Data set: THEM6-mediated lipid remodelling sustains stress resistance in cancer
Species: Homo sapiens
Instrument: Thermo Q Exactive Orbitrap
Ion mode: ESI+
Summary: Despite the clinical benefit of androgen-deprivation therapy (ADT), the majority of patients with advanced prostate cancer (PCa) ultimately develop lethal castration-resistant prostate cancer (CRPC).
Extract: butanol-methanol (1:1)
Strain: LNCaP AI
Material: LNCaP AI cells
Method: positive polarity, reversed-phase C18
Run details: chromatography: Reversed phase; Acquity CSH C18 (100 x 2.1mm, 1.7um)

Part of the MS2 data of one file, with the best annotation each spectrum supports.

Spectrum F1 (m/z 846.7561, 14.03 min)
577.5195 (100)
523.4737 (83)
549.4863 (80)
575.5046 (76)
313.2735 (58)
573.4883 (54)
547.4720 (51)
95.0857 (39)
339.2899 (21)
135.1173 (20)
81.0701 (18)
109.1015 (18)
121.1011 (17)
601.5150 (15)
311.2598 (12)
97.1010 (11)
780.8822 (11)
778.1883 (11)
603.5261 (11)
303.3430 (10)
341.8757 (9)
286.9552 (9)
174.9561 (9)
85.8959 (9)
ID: [M+NH4]+ of TG 50:3, C53H96O6 (rule-based lipid annotation).
Assigned peaks: 577.5195 C37H69O4+; 575.5046 C37H67O4+; 573.4883 C37H65O4+; 549.4863 C35H65O4+; 547.4720 C35H63O4+; 523.4737 C33H63O4+; 339.2899 C21H39O3+; 313.2735 C19H37O3+; 311.2598 C19H35O3+; 135.1173 C10H15+; 121.1011 C9H13+; 109.1015 C8H13+; 97.1010 C7H13+; 95.0857 C7H11+; 81.0701 C6H9+

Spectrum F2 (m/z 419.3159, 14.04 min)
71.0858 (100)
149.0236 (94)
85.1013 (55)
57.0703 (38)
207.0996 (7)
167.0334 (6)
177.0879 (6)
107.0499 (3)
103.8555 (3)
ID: Best formula C26H42O4 as [M+H]+; not identified further.
Assigned peaks: 167.0334 C8H7O4+; 149.0236 C8H5O3+; 85.1013 C6H13+; 71.0858 C5H11+; 57.0703 C4H9+

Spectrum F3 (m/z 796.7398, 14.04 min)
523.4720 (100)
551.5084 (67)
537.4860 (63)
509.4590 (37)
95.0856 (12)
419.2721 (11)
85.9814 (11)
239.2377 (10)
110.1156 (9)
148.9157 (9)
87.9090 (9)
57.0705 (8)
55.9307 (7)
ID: triacylglycerol; TG 46:0; C49H94O6; [M+NH4]+.
Assigned peaks: 537.4860 C34H65O4+; 523.4720 C33H63O4+; 509.4590 C32H61O4+; 239.2377 C16H31O+; 95.0856 C7H11+; 57.0705 C4H9+

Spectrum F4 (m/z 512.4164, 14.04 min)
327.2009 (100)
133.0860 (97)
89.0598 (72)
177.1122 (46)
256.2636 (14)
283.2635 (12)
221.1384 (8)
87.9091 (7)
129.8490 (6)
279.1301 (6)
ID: C26H58NO8+; most likely C26H54O8 as [M+NH4]+. No structure assigned. Likely class: Organooxygen compounds. Confidence 0.94.
Assigned peaks: 327.2009 C14H31O8+ loss of C12H27N; 256.2636 C16H34NO+; 221.1384 C10H21O5+; 177.1122 C8H17O4+; 133.0860 C6H13O3+; 89.0598 C4H9O2+
Possible structures for C26H54O8 [M+NH4]+ (probability): Dodecylheptaglycol, CCCCCCCCCCCCOCCOCCOCCOCCOCCOCCOCCO: 30%; CCCCCCCCCCC(C)OCCOCCOCCOCCOCCOCCOCCO (in silico): 5%; something else: 65%

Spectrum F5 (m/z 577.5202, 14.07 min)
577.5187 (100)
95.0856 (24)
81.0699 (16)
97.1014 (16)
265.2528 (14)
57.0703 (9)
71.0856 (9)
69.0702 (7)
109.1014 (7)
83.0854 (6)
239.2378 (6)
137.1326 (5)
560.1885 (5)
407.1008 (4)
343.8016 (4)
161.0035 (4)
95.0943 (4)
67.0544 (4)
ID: The ion is C37H69O4+. Confidence 1.00.
Assigned peaks: 577.5187 precursor; 265.2528 C18H33O+; 239.2378 C16H31O+; 137.1326 C10H17+; 109.1014 C8H13+; 97.1014 C7H13+; 95.0856 C7H11+; 83.0854 C6H11+; 81.0699 C6H9+; 71.0856 C5H11+; 69.0702 C5H9+; 67.0544 C5H7+; 57.0703 C4H9+

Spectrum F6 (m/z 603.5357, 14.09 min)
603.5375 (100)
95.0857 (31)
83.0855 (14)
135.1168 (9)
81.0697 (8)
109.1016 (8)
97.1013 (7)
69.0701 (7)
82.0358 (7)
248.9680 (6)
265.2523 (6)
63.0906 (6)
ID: Tentative composition C39H71O4+.
Assigned peaks: 603.5375 precursor; 265.2523 C18H33O+; 135.1168 C10H15+; 109.1016 C8H13+; 97.1013 C7H13+; 95.0857 C7H11+; 83.0855 C6H11+; 81.0697 C6H9+; 69.0701 C5H9+

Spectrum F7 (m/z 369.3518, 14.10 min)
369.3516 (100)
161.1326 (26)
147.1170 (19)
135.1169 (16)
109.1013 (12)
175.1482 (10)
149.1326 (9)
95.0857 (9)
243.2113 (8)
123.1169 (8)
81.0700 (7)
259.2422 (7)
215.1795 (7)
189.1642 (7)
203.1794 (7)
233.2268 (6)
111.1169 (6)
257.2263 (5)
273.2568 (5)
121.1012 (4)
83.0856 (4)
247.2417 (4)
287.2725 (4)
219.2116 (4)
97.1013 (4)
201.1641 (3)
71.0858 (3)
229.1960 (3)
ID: The ion is C27H45+. Likely class: Steroids and steroid derivatives. Confidence 1.00.
Assigned peaks: 369.3516 precursor; 287.2725 C21H35+ loss of C6H10; 273.2568 C20H33+ loss of C7H12; 259.2422 C19H31+ loss of C8H14; 257.2263 C19H29+ loss of C8H16; 247.2417 C18H31+ loss of C9H14; 243.2113 C18H27+ loss of C9H18; 233.2268 C17H29+ loss of C10H16; 229.1960 C17H25+ loss of C10H20; 219.2116 C16H27+ loss of C11H18; 215.1795 C16H23+ loss of C11H22; 203.1794 C15H23+ loss of C12H22; 201.1641 C15H21+ loss of C12H24; 189.1642 C14H21+ loss of C13H24; 175.1482 C13H19+ loss of C14H26; 161.1326 C12H17+; 149.1326 C11H17+; 147.1170 C11H15+; 135.1169 C10H15+; 123.1169 C9H15+; 121.1012 C9H13+; 111.1169 C8H15+; 109.1013 C8H13+; 97.1013 C7H13+; 95.0857 C7H11+; 83.0856 C6H11+; 81.0700 C6H9+; 71.0858 C5H11+

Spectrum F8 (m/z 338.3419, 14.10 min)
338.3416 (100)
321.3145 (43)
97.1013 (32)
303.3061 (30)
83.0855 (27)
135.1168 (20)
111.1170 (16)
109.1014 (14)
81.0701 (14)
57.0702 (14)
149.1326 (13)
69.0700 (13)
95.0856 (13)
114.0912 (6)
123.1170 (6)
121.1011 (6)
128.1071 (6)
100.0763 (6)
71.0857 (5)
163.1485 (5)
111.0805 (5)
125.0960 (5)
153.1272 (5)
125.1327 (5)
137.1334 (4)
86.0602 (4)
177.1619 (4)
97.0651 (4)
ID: C22H44NO+; most likely C22H43NO as [M+H]+. No structure assigned. Likely class: Fatty Acyls. Confidence 0.96.
Assigned peaks: 338.3416 precursor; 321.3145 C22H41O+ loss of NH3; 303.3061 C22H39+ loss of H2O + NH3; 163.1485 C12H19+ loss of C10H25NO; 153.1272 C10H17O+ loss of C12H27N; 149.1326 C11H17+ loss of C11H27NO; 137.1334 C10H17+; 135.1168 C10H15+; 128.1071 C7H14NO+; 125.1327 C9H17+; 125.0960 C8H13O+; 123.1170 C9H15+; 121.1011 C9H13+; 114.0912 C6H12NO+; 111.1170 C8H15+; 111.0805 C7H11O+; 109.1014 C8H13+; 100.0763 C5H10NO+; 97.1013 C7H13+; 97.0651 C6H9O+; 95.0856 C7H11+; 86.0602 C4H8NO+; 83.0855 C6H11+; 81.0701 C6H9+; 71.0857 C5H11+; 69.0700 C5H9+; 57.0702 C4H9+

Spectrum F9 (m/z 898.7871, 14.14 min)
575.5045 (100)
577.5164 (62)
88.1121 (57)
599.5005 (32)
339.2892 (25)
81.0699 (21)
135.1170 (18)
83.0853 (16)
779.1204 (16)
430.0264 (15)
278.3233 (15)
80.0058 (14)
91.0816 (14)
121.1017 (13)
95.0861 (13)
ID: The ion is C57H104NO6+. Likely class: Glycerolipids. Confidence 0.99.
Assigned peaks: 575.5045 C37H67O4+; 339.2892 C21H39O3+; 135.1170 C10H15+; 121.1017 C9H13+; 95.0861 C7H11+; 83.0853 C6H11+; 81.0699 C6H9+

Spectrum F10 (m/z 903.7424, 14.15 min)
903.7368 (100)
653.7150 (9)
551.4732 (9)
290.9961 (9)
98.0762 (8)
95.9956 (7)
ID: Unknown.

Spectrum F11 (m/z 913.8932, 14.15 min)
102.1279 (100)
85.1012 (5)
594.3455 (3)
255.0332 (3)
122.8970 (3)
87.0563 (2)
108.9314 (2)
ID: Unassigned.

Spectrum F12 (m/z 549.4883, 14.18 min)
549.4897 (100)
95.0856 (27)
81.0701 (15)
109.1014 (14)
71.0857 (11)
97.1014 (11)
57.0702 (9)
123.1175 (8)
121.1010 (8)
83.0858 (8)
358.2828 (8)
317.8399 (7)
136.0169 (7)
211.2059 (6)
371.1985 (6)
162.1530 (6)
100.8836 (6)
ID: C35H65O4+; most likely C35H66O5 as [M+H-H2O]+. No structure assigned. Likely class: Glycerolipids. Confidence 0.92.
Assigned peaks: 549.4897 precursor; 211.2059 C14H27O+; 123.1175 C9H15+; 121.1010 C9H13+; 109.1014 C8H13+; 97.1014 C7H13+; 95.0856 C7H11+; 83.0858 C6H11+; 81.0701 C6H9+; 71.0857 C5H11+; 57.0702 C4H9+

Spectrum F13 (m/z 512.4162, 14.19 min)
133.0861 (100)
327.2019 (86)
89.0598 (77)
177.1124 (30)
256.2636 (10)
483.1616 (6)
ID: C26H58NO8+; most likely C26H54O8 as [M+NH4]+. No structure assigned. Likely class: Organooxygen compounds. Confidence 0.96.
Assigned peaks: 327.2019 C14H31O8+ loss of C12H27N; 256.2636 C16H34NO+; 177.1124 C8H17O4+; 133.0861 C6H13O3+; 89.0598 C4H9O2+
Possible structures for C26H54O8 [M+NH4]+ (probability): Dodecylheptaglycol, CCCCCCCCCCCCOCCOCCOCCOCCOCCOCCOCCO: 30%; CCCCCCCCCCC(C)OCCOCCOCCOCCOCCOCCOCCO (in silico): 5%; something else: 65%

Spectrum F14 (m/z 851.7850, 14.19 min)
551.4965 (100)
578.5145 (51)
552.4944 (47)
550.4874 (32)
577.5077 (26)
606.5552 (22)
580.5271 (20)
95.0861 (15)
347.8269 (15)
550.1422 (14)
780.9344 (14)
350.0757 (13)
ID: No confident match or formula.

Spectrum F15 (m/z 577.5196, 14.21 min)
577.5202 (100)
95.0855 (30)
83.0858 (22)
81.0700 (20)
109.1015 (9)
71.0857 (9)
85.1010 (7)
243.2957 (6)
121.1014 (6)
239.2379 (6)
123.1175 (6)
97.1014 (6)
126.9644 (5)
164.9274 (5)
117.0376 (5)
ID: The ion is C37H69O4+. Likely class: Glycerolipids. Confidence 0.97.
Assigned peaks: 577.5202 precursor; 239.2379 C16H31O+; 123.1175 C9H15+; 121.1014 C9H13+; 109.1015 C8H13+; 97.1014 C7H13+; 95.0855 C7H11+; 85.1010 C6H13+; 83.0858 C6H11+; 81.0700 C6H9+; 71.0857 C5H11+

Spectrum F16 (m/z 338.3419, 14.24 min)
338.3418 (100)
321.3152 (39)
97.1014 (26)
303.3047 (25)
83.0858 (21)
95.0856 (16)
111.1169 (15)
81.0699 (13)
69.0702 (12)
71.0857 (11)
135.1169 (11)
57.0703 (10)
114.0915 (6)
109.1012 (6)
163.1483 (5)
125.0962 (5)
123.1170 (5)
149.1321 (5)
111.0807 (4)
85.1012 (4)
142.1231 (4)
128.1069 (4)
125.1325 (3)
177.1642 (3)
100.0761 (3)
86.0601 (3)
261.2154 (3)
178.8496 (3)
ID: C22H44NO+; most likely C22H43NO as [M+H]+. No structure assigned. Likely class: Fatty Acyls. Confidence 0.97.
Assigned peaks: 338.3418 precursor; 321.3152 C22H41O+ loss of NH3; 303.3047 C22H39+ loss of H2O + NH3; 177.1642 C13H21+ loss of C9H23NO; 163.1483 C12H19+ loss of C10H25NO; 149.1321 C11H17+ loss of C11H27NO; 142.1231 C8H16NO+ loss of C14H28; 135.1169 C10H15+; 128.1069 C7H14NO+; 125.1325 C9H17+; 125.0962 C8H13O+; 123.1170 C9H15+; 114.0915 C6H12NO+; 111.1169 C8H15+; 111.0807 C7H11O+; 109.1012 C8H13+; 100.0761 C5H10NO+; 97.1014 C7H13+; 95.0856 C7H11+; 86.0601 C4H8NO+; 85.1012 C6H13+; 83.0858 C6H11+; 81.0699 C6H9+; 71.0857 C5H11+; 69.0702 C5H9+; 57.0703 C4H9+

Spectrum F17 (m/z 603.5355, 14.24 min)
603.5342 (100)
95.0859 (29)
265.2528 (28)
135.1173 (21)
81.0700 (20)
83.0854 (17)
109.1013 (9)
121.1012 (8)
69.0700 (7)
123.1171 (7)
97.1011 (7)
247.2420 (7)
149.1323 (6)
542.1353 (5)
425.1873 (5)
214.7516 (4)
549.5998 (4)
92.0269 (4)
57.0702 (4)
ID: The ion is C39H71O4+. Likely class: Glycerolipids. Confidence 1.00.
Assigned peaks: 603.5342 precursor; 265.2528 C18H33O+; 247.2420 C18H31+; 149.1323 C11H17+; 135.1173 C10H15+; 123.1171 C9H15+; 121.1012 C9H13+; 109.1013 C8H13+; 97.1011 C7H13+; 95.0859 C7H11+; 83.0854 C6H11+; 81.0700 C6H9+; 69.0700 C5H9+; 57.0702 C4H9+

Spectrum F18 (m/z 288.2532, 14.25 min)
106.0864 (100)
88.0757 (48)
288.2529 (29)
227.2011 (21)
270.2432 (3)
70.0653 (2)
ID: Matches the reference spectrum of Lauryl diethanolamide. Formula C16H33NO3, ion [M+H]+, structure CCCCCCCCCCCC(=O)N(CCO)CCO. Branching and double-bond position are not determined by this spectrum.
Assigned peaks: 288.2529 precursor; 270.2432 C16H32NO2+ loss of H2O; 227.2011 C14H27O2+ loss of C2H7NO; 106.0864 C4H12NO2+ loss of C12H22O; 88.0757 C4H10NO+; 70.0653 C4H8N+

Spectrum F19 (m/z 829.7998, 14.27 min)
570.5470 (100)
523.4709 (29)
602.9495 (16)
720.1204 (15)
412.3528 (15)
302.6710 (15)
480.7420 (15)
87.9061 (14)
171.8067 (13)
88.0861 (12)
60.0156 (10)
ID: Unknown.

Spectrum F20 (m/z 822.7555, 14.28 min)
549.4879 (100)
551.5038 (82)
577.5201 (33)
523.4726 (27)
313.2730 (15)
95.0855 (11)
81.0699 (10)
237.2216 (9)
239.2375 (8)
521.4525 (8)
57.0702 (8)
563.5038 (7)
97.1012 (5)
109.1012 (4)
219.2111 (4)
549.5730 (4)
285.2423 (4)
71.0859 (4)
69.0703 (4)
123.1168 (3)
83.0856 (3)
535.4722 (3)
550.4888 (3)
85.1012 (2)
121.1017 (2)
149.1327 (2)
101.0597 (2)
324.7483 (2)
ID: triacylglycerol; TG 48:1; C51H96O6; [M+NH4]+.
Assigned peaks: 577.5201 C37H69O4+; 563.5038 C36H67O4+; 551.5038 C35H67O4+; 549.4879 C35H65O4+; 523.4726 C33H63O4+; 313.2730 C19H37O3+; 239.2375 C16H31O+; 237.2216 C16H29O+; 109.1012 C8H13+; 97.1012 C7H13+; 95.0855 C7H11+; 81.0699 C6H9+; 57.0702 C4H9+

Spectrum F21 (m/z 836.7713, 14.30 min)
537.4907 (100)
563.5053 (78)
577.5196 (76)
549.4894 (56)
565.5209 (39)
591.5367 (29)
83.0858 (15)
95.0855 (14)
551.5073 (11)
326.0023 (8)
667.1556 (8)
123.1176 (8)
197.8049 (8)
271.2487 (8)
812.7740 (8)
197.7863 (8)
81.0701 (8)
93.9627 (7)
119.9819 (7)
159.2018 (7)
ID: Lipid: TG 49:1 (C52H98O6, [M+NH4]+).
Assigned peaks: 591.5367 C38H71O4+; 577.5196 C37H69O4+; 565.5209 C36H69O4+; 563.5053 C36H67O4+; 549.4894 C35H65O4+; 537.4907 C34H65O4+; 123.1176 C9H15+; 95.0855 C7H11+; 83.0858 C6H11+; 81.0701 C6H9+

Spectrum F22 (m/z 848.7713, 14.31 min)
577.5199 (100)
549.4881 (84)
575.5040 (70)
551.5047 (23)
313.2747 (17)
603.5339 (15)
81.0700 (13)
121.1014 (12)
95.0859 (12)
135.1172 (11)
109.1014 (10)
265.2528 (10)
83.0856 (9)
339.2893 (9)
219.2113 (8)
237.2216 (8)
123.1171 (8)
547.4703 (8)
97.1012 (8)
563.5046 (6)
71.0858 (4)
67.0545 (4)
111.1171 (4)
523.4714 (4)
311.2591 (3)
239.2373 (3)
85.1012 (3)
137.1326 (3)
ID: Level 3: TG 50:2 | C53H98O6 | [M+NH4]+. Only the total of carbons and double bonds is known.
Assigned peaks: 603.5339 C39H71O4+; 577.5199 C37H69O4+; 575.5040 C37H67O4+; 563.5046 C36H67O4+; 551.5047 C35H67O4+; 549.4881 C35H65O4+; 547.4703 C35H63O4+; 339.2893 C21H39O3+; 313.2747 C19H37O3+; 265.2528 C18H33O+; 237.2216 C16H29O+; 219.2113 C16H27+; 135.1172 C10H15+; 123.1171 C9H15+; 121.1014 C9H13+; 109.1014 C8H13+; 97.1012 C7H13+; 95.0859 C7H11+; 83.0856 C6H11+; 81.0700 C6H9+; 71.0858 C5H11+
